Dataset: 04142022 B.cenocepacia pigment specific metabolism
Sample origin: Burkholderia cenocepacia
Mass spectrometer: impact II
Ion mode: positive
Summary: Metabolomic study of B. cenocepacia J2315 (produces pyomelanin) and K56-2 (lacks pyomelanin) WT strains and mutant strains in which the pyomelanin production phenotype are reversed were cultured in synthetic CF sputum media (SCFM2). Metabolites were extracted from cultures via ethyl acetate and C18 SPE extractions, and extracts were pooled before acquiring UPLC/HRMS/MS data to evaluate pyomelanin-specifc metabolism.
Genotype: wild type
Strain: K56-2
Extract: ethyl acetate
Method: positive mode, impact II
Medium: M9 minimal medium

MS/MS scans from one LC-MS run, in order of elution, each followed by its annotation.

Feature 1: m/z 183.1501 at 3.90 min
69.045 (13, C3H5N2+ (C7H14O lost)), 80.050 (5, C5H6N+ (C5H13NO lost)), 82.065 (4, C5H8N+ (C5H11NO lost)), 94.065 (5, C6H8N+ (C4H11NO lost)), 95.061 (24, C5H7N2+ (C5H12O lost)), 96.068 (14), 106.065 (7, C7H8N+ (C3H11NO lost)), 108.069 (5, C6H8N2+•), 109.076 (18, C6H9N2+ (C4H10O lost)), 111.092 (10, C6H11N2+ (C4H8O lost)), 121.077 (4, C7H9N2+ (C3H10O lost)), 123.092 (42, C7H11N2+ (C3H8O lost)), 124.098 (8), 151.124 (18, C9H15N2+ (CH4O lost)), 165.139 (7, C10H17N2+ (H2O lost)), 166.147 (17), 181.134 (5), 183.150 (100, C10H19N2O+ (precursor))
Interpretation: The ion is C10H19N2O+.

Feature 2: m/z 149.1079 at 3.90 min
80.050 (3, C5H6N+ (C4H7N lost)), 105.046 (3, C6H5N2+ (C3H8 lost)), 106.053 (5), 109.077 (5), 120.068 (4), 121.077 (5, C7H9N2+ (C2H4 lost)), 133.076 (57, C8H9N2+ (CH4 lost)), 134.084 (50, C8H10N2+•), 135.091 (11, C8H11N2+ (CH2 lost)), 149.108 (100, C9H13N2+ (precursor))
Interpretation: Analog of Diethylmethyl pyrazine (CCc1ncc(C)nc1CC); mass difference -2.0157, -H2. Formula C9H12N2, [M+H]+. Likely change: two fewer hydrogens (one more ring or double bond).

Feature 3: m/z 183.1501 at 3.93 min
69.045 (13, C3H5N2+ (C7H14O lost)), 80.050 (5, C5H6N+ (C5H13NO lost)), 94.065 (5, C6H8N+ (C4H11NO lost)), 95.061 (24, C5H7N2+ (C5H12O lost)), 96.068 (14), 96.080 (5, C6H10N+ (C4H9NO lost)), 106.065 (6, C7H8N+ (C3H11NO lost)), 108.068 (5, C6H8N2+•), 109.076 (18, C6H9N2+ (C4H10O lost)), 111.092 (9, C6H11N2+ (C4H8O lost)), 121.076 (6, C7H9N2+ (C3H10O lost)), 123.092 (40, C7H11N2+ (C3H8O lost)), 124.098 (7), 151.123 (17, C9H15N2+ (CH4O lost)), 165.139 (7, C10H17N2+ (H2O lost)), 166.147 (16), 181.134 (9), 183.150 (100, C10H19N2O+ (precursor))
Interpretation: The ion is C10H19N2O+.

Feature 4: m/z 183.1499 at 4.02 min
69.045 (14, C3H5N2+ (C7H14O lost)), 80.050 (8, C5H6N+ (C5H13NO lost)), 95.061 (28, C5H7N2+ (C5H12O lost)), 96.068 (15), 106.066 (7, C7H8N+ (C3H11NO lost)), 108.068 (10, C6H8N2+•), 109.076 (21, C6H9N2+ (C4H10O lost)), 111.092 (11, C6H11N2+ (C4H8O lost)), 121.076 (22, C7H9N2+ (C3H10O lost)), 123.092 (44, C7H11N2+ (C3H8O lost)), 124.098 (7), 149.108 (13, C9H13N2+ (CH6O lost)), 151.123 (17, C9H15N2+ (CH4O lost)), 164.131 (7, C10H16N2+•), 165.139 (7, C10H17N2+ (H2O lost)), 166.147 (15), 181.134 (30), 183.150 (100, C10H19N2O+ (precursor))
Interpretation: The ion is C10H19N2O+.

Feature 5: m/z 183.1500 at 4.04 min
69.045 (13, C3H5N2+ (C7H14O lost)), 80.050 (8, C5H6N+ (C5H13NO lost)), 95.060 (29, C5H7N2+ (C5H12O lost)), 96.068 (15), 106.065 (8, C7H8N+ (C3H11NO lost)), 108.068 (10, C6H8N2+•), 109.076 (23, C6H9N2+ (C4H10O lost)), 111.092 (11, C6H11N2+ (C4H8O lost)), 121.076 (28, C7H9N2+ (C3H10O lost)), 123.092 (48, C7H11N2+ (C3H8O lost)), 124.098 (8), 149.108 (15, C9H13N2+ (CH6O lost)), 151.123 (19, C9H15N2+ (CH4O lost)), 164.131 (8, C10H16N2+•), 165.139 (8, C10H17N2+ (H2O lost)), 166.147 (15), 181.134 (33), 183.150 (100, C10H19N2O+ (precursor))
Interpretation: The ion is C10H19N2O+.

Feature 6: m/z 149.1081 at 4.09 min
80.049 (3, C5H6N+ (C4H7N lost)), 105.046 (4, C6H5N2+ (C3H8 lost)), 106.053 (4), 107.060 (3, C6H7N2+ (C3H6 lost)), 121.076 (5, C7H9N2+ (C2H4 lost)), 133.076 (53, C8H9N2+ (CH4 lost)), 134.084 (36, C8H10N2+•), 135.088 (6), 138.042 (3), 149.108 (100, C9H13N2+ (precursor))
Interpretation: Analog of 2,3-Diethylpyrazine (CCc1nccnc1CC); mass difference +12.0000, +C. So [M+H]+ of C9H12N2.

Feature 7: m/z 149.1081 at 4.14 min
80.050 (3, C5H6N+ (C4H7N lost)), 105.045 (4, C6H5N2+ (C3H8 lost)), 106.053 (5), 121.077 (5, C7H9N2+ (C2H4 lost)), 133.076 (56, C8H9N2+ (CH4 lost)), 134.084 (38, C8H10N2+•), 135.087 (5), 138.043 (2), 149.108 (100, C9H13N2+ (precursor))
Interpretation: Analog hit: 2,3-Diethylpyrazine | CCc1nccnc1CC | [M+H]+ | delta +12.0000 | +C. Formula C9H12N2, [M+H]+.

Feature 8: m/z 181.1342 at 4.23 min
80.050 (12, C5H6N+ (C5H11NO lost)), 93.045 (11, C5H5N2+ (C5H12O lost)), 94.065 (12, C6H8N+ (C4H9NO lost)), 95.061 (23, C5H7N2+ (C5H10O lost)), 96.068 (12), 107.061 (12, C6H7N2+ (C4H10O lost)), 108.069 (24, C6H8N2+•), 109.076 (29, C6H9N2+ (C4H8O lost)), 121.076 (83, C7H9N2+ (C3H8O lost)), 122.082 (14), 122.096 (10, C8H12N+ (C2H5NO lost)), 123.092 (36, C7H11N2+ (C3H6O lost)), 132.081 (13, C9H10N+ (CH7NO lost)), 149.108 (46, C9H13N2+ (CH4O lost)), 151.124 (14, C9H15N2+ (CH2O lost)), 163.123 (13, C10H15N2+ (H2O lost)), 164.131 (26, C10H16N2+•), 181.134 (100, C10H17N2O+ (precursor))
Interpretation: The ion is C10H17N2O+.

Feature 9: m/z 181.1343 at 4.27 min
80.050 (10, C5H6N+ (C5H11NO lost)), 93.045 (12, C5H5N2+ (C5H12O lost)), 94.066 (10, C6H8N+ (C4H9NO lost)), 95.061 (17, C5H7N2+ (C5H10O lost)), 96.068 (9), 107.061 (11, C6H7N2+ (C4H10O lost)), 108.069 (21, C6H8N2+•), 109.076 (25, C6H9N2+ (C4H8O lost)), 121.076 (79, C7H9N2+ (C3H8O lost)), 122.082 (13), 123.092 (27, C7H11N2+ (C3H6O lost)), 132.081 (11, C9H10N+ (CH7NO lost)), 137.072 (9, C7H9N2O+ (C3H8 lost)), 149.108 (42, C9H13N2+ (CH4O lost)), 151.123 (11, C9H15N2+ (CH2O lost)), 163.124 (12, C10H15N2+ (H2O lost)), 164.131 (25, C10H16N2+•), 181.134 (100, C10H17N2O+ (precursor))
Interpretation: The ion is C10H17N2O+.

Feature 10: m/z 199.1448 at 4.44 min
82.065 (4, C5H8N+ (C5H11NO2 lost)), 84.081 (6, C5H10N+ (C5H9NO2 lost)), 94.065 (3, C6H8N+ (C4H11NO2 lost)), 95.060 (11, C5H7N2+ (C5H12O2 lost)), 96.068 (4), 96.081 (5, C6H10N+ (C4H9NO2 lost)), 111.092 (10, C6H11N2+ (C4H8O2 lost)), 123.092 (17, C7H11N2+ (C3H8O2 lost)), 127.087 (6, C6H11N2O+ (C4H8O lost)), 131.082 (5, C5H11N2O2+ (C5H8 lost)), 137.108 (4, C8H13N2+ (C2H6O2 lost)), 139.087 (7, C7H11N2O+ (C3H8O lost)), 140.094 (8), 157.098 (8, C7H13N2O2+ (C3H6 lost)), 163.123 (6, C10H15N2+ (2 H2O lost)), 165.139 (4), 197.129 (5), 199.144 (100, C10H19N2O2+ (precursor))
Interpretation: Ion formula probably C10H19N2O2+.

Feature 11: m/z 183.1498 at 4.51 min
69.045 (13, C3H5N2+ (C7H14O lost)), 80.050 (7, C5H6N+ (C5H13NO lost)), 95.061 (26, C5H7N2+ (C5H12O lost)), 96.068 (15), 108.068 (10, C6H8N2+•), 109.076 (22, C6H9N2+ (C4H10O lost)), 111.092 (10, C6H11N2+ (C4H8O lost)), 121.076 (23, C7H9N2+ (C3H10O lost)), 123.092 (47, C7H11N2+ (C3H8O lost)), 124.098 (8), 149.108 (42, C9H13N2+ (CH6O lost)), 151.123 (17, C9H15N2+ (CH4O lost)), 163.123 (7), 164.131 (21, C10H16N2+•), 165.138 (9, C10H17N2+ (H2O lost)), 166.146 (15), 181.134 (43), 183.149 (100, C10H19N2O+ (precursor))
Interpretation: The ion is C10H19N2O+.

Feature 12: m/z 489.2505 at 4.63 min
70.065 (9, C4H8N+), 120.081 (14, C8H10N+), 245.129 (100, C14H17N2O2+), 246.132 (14)
Interpretation: The ion is C28H33N4O4+.

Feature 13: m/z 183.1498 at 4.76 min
69.045 (16, C3H5N2+ (C7H14O lost)), 95.060 (31, C5H7N2+ (C5H12O lost)), 96.068 (17), 108.069 (8, C6H8N2+•), 109.076 (26, C6H9N2+ (C4H10O lost)), 111.092 (15, C6H11N2+ (C4H8O lost)), 121.076 (12, C7H9N2+ (C3H10O lost)), 123.092 (56, C7H11N2+ (C3H8O lost)), 124.098 (10), 149.107 (66, C9H13N2+ (CH6O lost)), 150.112 (11), 151.123 (18, C9H15N2+ (CH4O lost)), 163.123 (10), 164.131 (26, C10H16N2+•), 165.138 (12, C10H17N2+ (H2O lost)), 166.147 (15), 181.134 (50), 183.150 (100, C10H19N2O+ (precursor))
Interpretation: The ion is C10H19N2O+.

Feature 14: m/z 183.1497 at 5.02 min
69.045 (11, C3H5N2+ (C7H14O lost)), 95.060 (30, C5H7N2+ (C5H12O lost)), 96.068 (14), 109.076 (21, C6H9N2+ (C4H10O lost)), 111.092 (12, C6H11N2+ (C4H8O lost)), 121.076 (15, C7H9N2+ (C3H10O lost)), 123.092 (51, C7H11N2+ (C3H8O lost)), 124.097 (9), 134.084 (9), 149.107 (100, C9H13N2+ (CH6O lost)), 150.111 (13), 151.123 (20, C9H15N2+ (CH4O lost)), 163.123 (11), 164.131 (39, C10H16N2+•), 165.137 (13), 166.147 (16), 181.134 (67), 183.149 (96, C10H19N2O+ (precursor))
Interpretation: The ion is C10H19N2O+.

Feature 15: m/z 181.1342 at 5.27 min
95.061 (16, C5H7N2+ (C5H10O lost)), 96.068 (8), 108.069 (8), 109.076 (12, C6H9N2+ (C4H8O lost)), 121.076 (12, C7H9N2+ (C3H8O lost)), 123.092 (31, C7H11N2+ (C3H6O lost)), 133.077 (8, C8H9N2+ (C2H8O lost)), 134.084 (8), 148.100 (6), 149.108 (100, C9H13N2+ (CH4O lost)), 150.110 (11), 151.087 (14, C8H11N2O+ (C2H6 lost)), 151.123 (11, C9H15N2+ (CH2O lost)), 163.124 (15, C10H15N2+ (H2O lost)), 164.131 (42, C10H16N2+•), 165.138 (10), 166.147 (8), 181.134 (94, C10H17N2O+ (precursor))
Interpretation: The ion is C10H17N2O+.

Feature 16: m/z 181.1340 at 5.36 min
95.060 (7, C5H7N2+ (C5H10O lost)), 108.069 (5), 109.076 (6, C6H9N2+ (C4H8O lost)), 121.076 (9, C7H9N2+ (C3H8O lost)), 123.091 (13, C7H11N2+ (C3H6O lost)), 133.076 (5, C8H9N2+ (C2H8O lost)), 134.083 (8), 149.107 (100, C9H13N2+ (CH4O lost)), 150.111 (12), 151.123 (4, C9H15N2+ (CH2O lost)), 163.123 (11, C10H15N2+ (H2O lost)), 164.131 (43, C10H16N2+•), 165.135 (7), 181.134 (75, C10H17N2O+ (precursor))
Interpretation: C10H17N2O+; most likely C10H16N2O as [M+H]+. No structure assigned.
Chance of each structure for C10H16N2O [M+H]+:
- 1-oxido-2,5-di(propan-2-yl)pyrazin-1-ium, CC(C)c1c[n+]([O-])c(C(C)C)cn1, p=27%
- other, p=73%

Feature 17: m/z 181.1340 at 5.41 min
121.076 (9, C7H9N2+ (C3H8O lost)), 133.076 (6, C8H9N2+ (C2H8O lost)), 134.084 (10, C8H10N2+•), 148.100 (5), 149.108 (97, C9H13N2+ (CH4O lost)), 150.111 (15), 163.123 (15, C10H15N2+ (H2O lost)), 164.131 (62, C10H16N2+•), 165.135 (8), 181.134 (100, C10H17N2O+ (precursor))
Interpretation: C10H17N2O+; most likely C10H16N2O as [M+H]+. No structure assigned.
Chance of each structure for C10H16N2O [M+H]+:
- 1-oxido-2,5-di(propan-2-yl)pyrazin-1-ium, CC(C)c1c[n+]([O-])c(C(C)C)cn1, p=27%
- other, p=73%

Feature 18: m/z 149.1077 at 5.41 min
80.050 (6, C5H6N+ (C4H7N lost)), 107.061 (5, C6H7N2+ (C3H6 lost)), 108.069 (5, C6H8N2+•), 117.058 (4), 119.061 (5, C7H7N2+ (C2H6 lost)), 133.076 (43, C8H9N2+ (CH4 lost)), 134.085 (25, C8H10N2+•), 147.092 (10), 149.108 (100, C9H13N2+ (precursor))
Interpretation: The ion is C9H13N2+.

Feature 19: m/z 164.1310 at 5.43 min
80.050 (4, C5H6N+ (C5H10N lost)), 107.061 (4, C6H7N2+ (C4H9 lost)), 108.069 (4), 117.057 (5), 119.060 (3), 121.076 (8, C7H9N2+ (C3H7 lost)), 133.076 (16), 134.084 (16, C8H10N2+•), 147.092 (13), 148.099 (13, C9H12N2+•), 149.107 (73, C9H13N2+ (CH3 lost)), 150.111 (8), 164.131 (100, C10H16N2+ (precursor))
Interpretation: Level 4: C10H16N2+. May be an in-source fragment of 17.

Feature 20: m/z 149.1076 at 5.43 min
80.049 (9, C5H6N+ (C4H7N lost)), 94.065 (4, C6H8N+ (C3H5N lost)), 95.061 (3, C5H7N2+ (C4H6 lost)), 106.065 (4, C7H8N+ (C2H5N lost)), 107.060 (6, C6H7N2+ (C3H6 lost)), 108.069 (4), 117.057 (3), 119.060 (4, C7H7N2+ (C2H6 lost)), 120.066 (2), 121.076 (5, C7H9N2+ (C2H4 lost)), 133.076 (43, C8H9N2+ (CH4 lost)), 134.084 (22, C8H10N2+•), 135.090 (4), 147.092 (9), 149.107 (100, C9H13N2+ (precursor))
Interpretation: The ion is C9H13N2+. Class: Diazines. Possibly an in-source product of 17.
